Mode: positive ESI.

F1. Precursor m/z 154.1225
154.123 [100] "precursor",
148.977 [2],
137.024 [6],
136.076 [6],
135.945 [8],
126.092 [8] "C7H12NO+ (loss of C2H4)",
126.055 [3],
125.961 [7],
112.076 [4] "C6H10NO+ (loss of C3H6)",
110.097 [4] "C7H12N+ (loss of C2H4O)",
108.081 [7] "C7H10N+ (loss of C2H6O)",
108.045 [3],
107.951 [3],
94.066 [4] "C6H8N+ (loss of C3H8O)",
90.948 [4],
85.065 [6] "C5H9O+ (loss of C4H7N)",
84.081 [22] "C5H10N+ (loss of C4H6O)",
83.073 [3],
83.050 [2] "C5H7O+ (loss of C4H9N)",
80.050 [3] "C5H6N+ (loss of C4H10O)",
72.938 [3],
70.066 [8] "C4H8N+ (loss of C5H8O)"
Annotation: Composition C9H16NO+; not identified further. RT 0.7 min.

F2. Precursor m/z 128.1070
128.107 [100] "precursor",
126.091 [1],
111.045 [1],
110.097 [2] "C7H12N+ (loss of H2O)",
110.060 [4],
110.032 [4],
105.004 [1],
100.076 [5] "C5H10NO+ (loss of C2H4)",
100.048 [1],
100.025 [1],
87.068 [1],
86.061 [25] "C4H8NO+ (loss of C3H6)",
84.081 [4] "C5H10N+ (loss of C2H4O)",
83.050 [1],
82.066 [10] "C5H8N+ (loss of C2H6O)",
82.037 [2],
81.034 [1],
80.050 [1],
72.082 [1] "C4H10N+ (loss of C3H4O)",
72.053 [1],
71.050 [1],
70.066 [6] "C4H8N+ (loss of C3H6O)"
Annotation: Composition C7H14NO+; not identified further. RT 0.6 min.

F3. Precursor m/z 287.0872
287.087 [100] "precursor",
245.077 [62] "C9H13N2O6+ (loss of C2H2O)",
241.081 [10] "C10H13N2O5+ (loss of CH2O2)",
240.282 [2],
199.072 [13] "C8H11N2O4+ (loss of C3H4O3)",
196.060 [5] "C9H10NO4+ (loss of C2H5NO3)",
192.814 [2],
180.066 [3] "C9H10NO3+",
168.066 [4] "C8H10NO3+",
157.062 [3] "C6H9N2O3+",
117.960 [2],
115.051 [11] "C4H7N2O2+",
111.056 [5] "C5H7N2O+",
110.061 [4] "C6H8NO+",
85.029 [15] "C4H5O2+",
80.101 [2]
Annotation: Composition C11H15N2O7+; not identified further. RT 0.6 min.

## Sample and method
Sample origin: Streptomyces clavuligerus
Strain: ATCC 27064
Project: Streptomyces clavuligerus Lab
Tags: Specialized metabolites
